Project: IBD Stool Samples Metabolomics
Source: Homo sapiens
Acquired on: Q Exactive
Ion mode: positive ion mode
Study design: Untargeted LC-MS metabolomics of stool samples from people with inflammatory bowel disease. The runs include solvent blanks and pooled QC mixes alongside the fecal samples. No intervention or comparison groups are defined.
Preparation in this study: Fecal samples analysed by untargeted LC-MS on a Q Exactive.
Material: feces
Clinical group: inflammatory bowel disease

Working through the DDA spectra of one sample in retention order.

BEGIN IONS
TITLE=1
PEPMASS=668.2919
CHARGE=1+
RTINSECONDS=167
81.0337 75 C5H5O+
85.0286 110 C4H5O2+
95.0128 191 C5H3O2+
95.0492 206 C6H7O+
97.0285 155 C5H5O2+
105.0699 119 C8H9+
109.0650 54 C7H9O+
119.0858 74 C9H11+
133.0650 94 C9H9O+
149.0600 61 C9H9O2+
161.0599 999 C10H9O2+
162.0632 86
175.0759 77 C11H11O2+
187.0755 88 C12H11O2+
191.0708 62 C11H11O3+
197.0967 80 C14H13O+
199.1124 55 C14H15O+
201.0918 55 C13H13O2+
205.0500 81 C11H9O4+
213.0912 75 C14H13O2+
215.1068 54 C14H15O2+
367.1906 86 C23H27O4+
375.1802 219 C21H27O6+
376.1847 66
407.1856 68
425.1962 385 C25H29O6+
426.1999 123
471.2014 119 C26H31O8+
END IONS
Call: Likely formula C32H42O14 ([M+NH4]+, ion C32H46NO14+).
Candidates for C32H42O14 [M+NH4]+, with the chance of each: CC1(C)OC2CC(=O)OCC23C1CC(=O)C1(C)C3CCC(C)(C(OC2OC(CO)C(O)C(O)C2O)c2ccoc2)C12OC2C(=O)O, p=0.47; Ichangin 4-glucoside, CC(C)(O)C1CC(=O)C2(C)C(CCC3(C)C(c4ccoc4)OC(=O)C4OC432)C12COC(=O)CC2OC1OC(CO)C(O)C(O)C1O, p=0.08; CC(C)(OC1OC(CO)C(O)C(O)C1O)C1CC(=O)C2(C)C(CCC3(C)C(c4ccoc4)OC(=O)C4OC432)C12COC(=O)CC2O, p=0.03; other, p=0.42

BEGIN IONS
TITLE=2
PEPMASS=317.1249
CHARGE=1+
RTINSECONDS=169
86.0966 13
98.9844 12
144.0812 19
159.0918 59 C10H11N2+
183.0922 26
196.0876 37
197.0954 21
198.1033 59 C12H12N3+
212.0820 18
214.0978 112 C12H12N3O+
215.1009 15
228.1133 172 C13H14N3O+ (loss of C2H3NO3)
229.1174 25
230.1290 19
246.1242 26
260.1037 28
267.0879 12
268.0959 41
274.1188 116 C14H16N3O3+ (loss of HNCO)
275.1221 16
285.0984 123 C14H13N4O3+ (loss of CH4O)
286.1020 15
299.1142 999 C15H15N4O3+ (loss of H2O)
300.1178 208
301.1201 12
301.1546 27
303.0972 27
317.1253 75 precursor
END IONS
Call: Likely formula C15H16N4O4 ([M+H]+, ion C15H17N4O4+). Class: Pteridines and derivatives.

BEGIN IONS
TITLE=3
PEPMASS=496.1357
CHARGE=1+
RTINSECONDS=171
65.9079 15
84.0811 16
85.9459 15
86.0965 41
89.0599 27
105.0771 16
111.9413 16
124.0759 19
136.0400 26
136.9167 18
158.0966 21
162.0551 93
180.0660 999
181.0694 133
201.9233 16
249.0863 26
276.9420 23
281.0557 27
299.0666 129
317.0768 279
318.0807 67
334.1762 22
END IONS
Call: Unknown.

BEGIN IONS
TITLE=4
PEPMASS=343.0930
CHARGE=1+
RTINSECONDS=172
85.9640 11
86.0966 18
88.9765 12
89.0599 35
97.0052 10
146.0605 196 C9H8NO+
147.0643 13
172.0394 90 C10H6NO2+
185.1267 11
190.0500 29
239.1747 12
307.0716 384 C17H11N2O4+ (loss of 2 H2O)
308.0747 94
316.3553 14
325.0823 999 C17H13N2O5+ (loss of H2O)
326.0857 202
327.0890 16
327.2012 13
343.0929 639 precursor
END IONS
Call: Likely formula C17H14N2O6 ([M+H]+, ion C17H15N2O6+).

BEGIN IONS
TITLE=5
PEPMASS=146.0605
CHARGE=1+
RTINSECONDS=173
91.0543 34
100.1122 101
101.1156 13
117.0576 11
118.0654 999 C8H8N+ (loss of CO)
119.0688 88
122.0195 14
123.9648 44
146.0604 486 precursor
END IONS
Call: The ion is C9H8NO+. Class: Indoles and derivatives.

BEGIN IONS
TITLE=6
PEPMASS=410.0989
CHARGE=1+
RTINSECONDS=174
91.8888 12
178.0506 15
229.0608 26 C12H9N2O3+
239.0452 25
240.0527 14
267.0103 8
301.0612 8
302.0933 18
318.0873 23
320.0669 28 C17H10N3O4+ (loss of C3H6O3)
329.0558 12
330.0873 43 C19H12N3O3+ (loss of CH4O4)
331.0716 35 C19H11N2O4+ (loss of CH5NO3)
331.0886 8
338.0773 21
346.0826 31 C19H12N3O4+ (loss of CH2O2 + H2O)
348.0978 9
349.0818 16
357.0518 10
374.0527 8
374.0775 239 C20H12N3O5+ (loss of 2 H2O)
375.0812 54
392.0616 11
392.0882 631 C20H14N3O6+ (loss of H2O)
393.0677 12
393.0914 131
394.0932 13
410.0986 999 precursor
END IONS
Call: Likely formula C20H15N3O7 ([M+H]+, ion C20H16N3O7+).

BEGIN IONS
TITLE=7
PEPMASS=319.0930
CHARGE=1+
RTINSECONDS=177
91.8897 12
123.0444 35 C7H7O2+
136.0397 10
165.0548 9
194.0815 7
212.0711 7
227.0819 17
239.0819 24
243.1134 9
255.0768 57 C14H11N2O3+ (loss of CH2O2 + H2O)
257.1286 13
258.1123 25
273.0872 31 C14H13N2O4+ (loss of CH2O2)
283.0715 275 C15H11N2O4+ (loss of 2 H2O)
283.1071 9
284.0748 43
285.1236 52
301.0457 7
301.0822 621 C15H13N2O5+ (loss of H2O)
302.0854 113
303.1346 8
304.1173 8
319.0928 999 precursor
END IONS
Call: Likely formula C15H14N2O6 ([M+H]+, ion C15H15N2O6+).

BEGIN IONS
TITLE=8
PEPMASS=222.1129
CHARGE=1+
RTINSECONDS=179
57.0340 32 C3H5O+
58.0657 12 C3H8N+
111.9685 13
113.9639 80
119.0494 13
120.0811 999 C8H10N+
121.0652 12
121.0844 81
131.0495 15 C9H7O+ (loss of C3H9NO2)
131.9747 20
136.0398 40
141.9591 60
149.0601 23 C9H9O2+ (loss of C3H7NO)
154.0499 11
155.9750 30
156.9826 13
159.9693 46
165.0549 11
166.0866 324 C9H12NO2+ (loss of C3H4O)
167.0897 28
176.1073 68 C11H14NO+ (loss of CH2O2)
177.9569 20
185.0952 12
200.9731 33
204.0662 28
206.0276 29
206.0818 52
222.1128 33 precursor
END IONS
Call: [M+H]+ of C12H15NO3; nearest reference CCC(=O)NC(Cc1ccccc1)C(=O)O, or a close isomer.

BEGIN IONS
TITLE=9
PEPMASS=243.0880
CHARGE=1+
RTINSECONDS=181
172.0871 150 C10H10N3+ (loss of C2HNO2)
173.0906 15
174.1030 10
190.0978 7
198.0667 18 C11H8N3O+ (loss of CH3NO)
200.0824 30 C11H10N3O+ (loss of HNCO)
216.0770 139 C11H10N3O2+ (loss of HCN)
217.0806 16
218.0925 12
243.0878 999 precursor
END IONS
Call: lumichrome, C12H10N4O2, [M+H]+, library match (level 2). SMILES Cc1cc2nc3[nH]c(=O)[nH]c(=O)c3nc2cc1C. Class: Organoheterocyclic compounds > Pteridines and derivatives.

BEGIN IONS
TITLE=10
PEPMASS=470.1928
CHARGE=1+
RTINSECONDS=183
86.0967 30
91.8876 25
91.8902 37
180.1023 53 C10H14NO2+
185.0960 20
212.1068 27
213.1030 33
285.1241 30
292.9087 21
317.1130 45 C16H17N2O5+
348.1698 30
359.1407 29
360.1353 69 C21H18N3O3+
374.1508 35
376.1428 49
377.1488 112
378.1525 31
392.1613 53 C22H22N3O4+ (loss of C2H6O3)
394.1758 24
402.1444 119 C23H20N3O4+ (loss of CH8O3)
403.1499 28
420.1561 423 C23H22N3O5+ (loss of CH6O2)
421.1584 115
438.1408 32
438.1663 999 C23H24N3O6+ (loss of CH4O)
439.1700 355
440.1723 32
470.1927 155 precursor
END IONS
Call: Likely formula C24H27N3O7 ([M+H]+, ion C24H28N3O7+).

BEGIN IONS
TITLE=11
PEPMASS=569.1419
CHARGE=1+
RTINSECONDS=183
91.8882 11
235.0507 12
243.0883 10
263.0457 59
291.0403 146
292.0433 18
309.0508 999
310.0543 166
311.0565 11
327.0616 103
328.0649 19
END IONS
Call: Unassigned.

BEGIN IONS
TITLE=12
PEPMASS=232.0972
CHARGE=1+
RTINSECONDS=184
80.0497 15
91.0543 171 C7H7+
92.0576 16
97.0649 14
158.0966 162 C11H12N+ (loss of C2H2O3)
159.1000 23
186.0918 999 C12H12NO+ (loss of CH2O2)
187.0952 136
232.0969 44 precursor
END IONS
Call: Likely formula C13H13NO3 ([M+H]+, ion C13H14NO3+).

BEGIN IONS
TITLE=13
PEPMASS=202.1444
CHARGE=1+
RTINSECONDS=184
69.0703 19
71.0494 65 C4H7O+
84.0447 15
86.0965 999 C5H12N+
87.0999 57
97.0650 18
99.0442 12
100.0760 13
125.0601 34
126.0554 11
128.1437 50 C8H18N+ (loss of C2H2O3)
132.1023 334 C6H14NO2+ (loss of C4H6O)
132.9700 28
133.1057 20
138.0555 12
142.0866 28
144.0809 14
156.1384 120 C9H18NO+ (loss of CH2O2)
169.0856 14
END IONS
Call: Likely formula C10H19NO3 ([M+H]+, ion C10H20NO3+). Class: Carboxylic acids and derivatives.

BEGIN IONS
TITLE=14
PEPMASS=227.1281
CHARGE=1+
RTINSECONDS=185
55.0183 110 C3H3O+
69.0702 82 C5H9+
81.0701 62 C6H9+
85.0649 133 C5H9O+
90.9767 90
93.0700 72 C7H9+
95.0856 140 C7H11+
97.0649 151 C6H9O+
99.0441 64 C5H7O2+
100.1122 332
105.0702 106 C8H9+
107.0857 434 C8H11+
113.0600 61 C6H9O2+
121.0651 76 C8H9O+
121.1015 136 C9H13+
123.0807 88 C8H11O+
135.1173 81 C10H15+ (loss of C2H4O4)
145.1016 116 C11H13+ (loss of CH6O4)
151.0757 125 C9H11O2+ (loss of C3H8O2)
163.1119 407 C11H15O+ (loss of CH2O2 + H2O)
167.1070 132 C10H15O2+ (loss of C2H4O2)
169.0861 999 C9H13O3+ (loss of C3H6O)
170.0894 128
181.1225 130 C11H17O2+ (loss of CH2O2)
191.1070 139 C12H15O2+ (loss of 2 H2O)
209.1175 96 C12H17O3+ (loss of H2O)
209.1651 68
227.1277 75 precursor
END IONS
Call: The ion is C12H19O4+.

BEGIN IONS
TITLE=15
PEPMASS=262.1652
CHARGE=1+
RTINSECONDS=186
81.0701 39
85.0650 42 C5H9O+
91.8904 44
93.0699 55 C7H9+
97.0650 49 C6H9O+
99.0443 45 C5H7O2+
105.0701 55 C8H9+
107.0857 264 C8H11+
109.0651 51 C7H9O+
113.0599 41 C6H9O2+
121.0652 44 C8H9O+
121.1014 122 C9H13+
135.1171 61 C10H15+
144.0811 119
145.1014 98 C11H13+
151.0757 42 C9H11O2+
159.0922 42
163.1119 405 C11H15O+ (loss of CH9NO4)
164.1155 44
167.1069 235 C10H15O2+ (loss of C2H9NO3)
169.0862 999 C9H13O3+ (loss of C3H11NO2)
170.0895 95
181.1227 219 C11H17O2+ (loss of CH7NO3)
185.1179 77 C10H17O3+ (loss of C2H7NO2)
191.1071 251 C12H15O2+ (loss of H9NO3)
209.1177 265 C12H17O3+ (loss of 2 H2O + NH3)
227.1279 695 C12H19O4+ (loss of H2O + NH3)
228.1311 88
END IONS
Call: Likely formula C12H20O5 ([M+NH4]+, ion C12H24NO5+).

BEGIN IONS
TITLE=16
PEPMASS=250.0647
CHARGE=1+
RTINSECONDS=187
68.0499 33
92.0495 175 C6H6N+
94.0526 33
95.0605 312 C5H7N2+
95.0856 34
107.0859 33
108.0445 313 C6H6NO+
109.0481 19
110.0602 36
115.0754 21
120.0811 24
121.1016 21
135.0808 59
149.0962 42
156.0116 999 C6H6NO2S+ (loss of C5H6N2)
157.0070 54 C5H5N2O2S+ (loss of C6H7N)
157.0148 80
158.0074 24
173.0966 32
184.0874 399 C11H10N3+ (loss of H2O2S)
185.0910 55
187.1483 23
189.1283 33
191.1434 70
205.1587 30
215.1434 44
233.1535 57
250.0647 982 precursor
END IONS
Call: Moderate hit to Sulfapyridine, Nc1ccc(S(=O)(=O)Nc2ccccn2)cc1; C11H11N3O2S as [M+H]+. The formula is firmer than the structure. Class: Benzenoids / Benzene and substituted derivatives.

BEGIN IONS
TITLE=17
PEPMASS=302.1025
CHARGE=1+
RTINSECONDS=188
107.0493 999 C7H7O+
108.0447 15
108.0526 82
110.0602 11
121.0650 34
124.0760 74 C7H10NO+
136.0397 358 C7H6NO2+
137.0430 32
149.0600 20
154.0501 153 C7H8NO3+
155.0535 11
178.0502 36
180.1022 293
181.1056 11
196.0609 30
284.0919 169 C16H14NO4+ (loss of H2O)
285.0955 25
302.1024 349 precursor
END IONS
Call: Likely formula C16H15NO5 ([M+H]+, ion C16H16NO5+). Class: Benzene and substituted derivatives.

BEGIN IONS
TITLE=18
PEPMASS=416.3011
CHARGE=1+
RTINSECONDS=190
60.0813 152 C3H10N+
71.0495 82 C4H7O+
71.0859 103 C5H11+
81.0702 76 C6H9+
85.0285 290 C4H5O2+
89.0598 76
93.0700 70 C7H9+
95.0856 138 C7H11+
101.0600 120 C5H9O2+
107.0858 137 C8H11+
109.1012 66 C8H13+
111.0443 182 C6H7O2+
121.1015 106 C9H13+
123.1173 71 C9H15+
125.0963 86 C8H13O+
129.0550 228 C6H9O3+
143.1069 115 C8H15O2+
147.0655 106 C6H11O4+
147.1170 63 C11H15+
149.1330 150 C11H17+
190.1741 56
201.1128 206 C10H17O4+
262.1216 106
279.0204 54
293.1501 81
343.3348 63
382.0784 61
416.3012 999 precursor
END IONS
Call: CAR 15:1;O2, C22H41NO6, [M+H]+; acylcarnitine by its class-specific fragments.

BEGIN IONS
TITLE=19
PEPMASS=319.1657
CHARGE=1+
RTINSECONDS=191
106.0652 15
124.0760 45 C7H10NO+
126.0915 16
132.0812 24
134.0604 21
135.0683 21
136.0760 18
138.0918 12
148.0760 962 C9H10NO+
149.0790 89
149.0839 16
150.0919 14
166.0865 999 C9H12NO2+
167.0898 122
176.0709 36
178.0865 11
194.0817 564 C10H12NO3+
195.0851 61
231.1495 47 C14H19N2O+ (loss of C3H4O3)
259.1442 33
273.1599 287 C16H21N2O2+ (loss of CH2O2)
274.1634 48
283.1444 14
291.1707 33
301.1548 173 C17H21N2O3+ (loss of H2O)
302.1584 32
319.1660 35 precursor
END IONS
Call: Likely formula C17H22N2O4 ([M+H]+, ion C17H23N2O4+).

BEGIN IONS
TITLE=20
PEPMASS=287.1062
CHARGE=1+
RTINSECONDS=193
69.0703 15
85.0286 18
86.0966 29
90.9768 111
91.8892 15
95.0858 11
98.9256 12
111.9852 13
121.1012 11
129.9962 18
155.0276 42 C6H7N2OS+
156.0116 193 C6H6NO2S+
157.0145 12
167.0277 18
173.0381 94 C6H9N2O2S+
174.0223 618 C6H8NO3S+
175.0259 32
176.0182 17
185.0384 113 C7H9N2O2S+
220.9344 53
223.0900 162 C11H15N2OS+ (loss of CH2O2 + H2O)
224.0936 22
240.1631 11
241.1007 999 C11H17N2O2S+ (loss of CH2O2)
242.1040 140
243.0968 29
269.0954 54 C12H17N2O3S+ (loss of H2O)
287.1059 115 precursor
END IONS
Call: Level 4: C12H18N2O4S | [M+H]+.
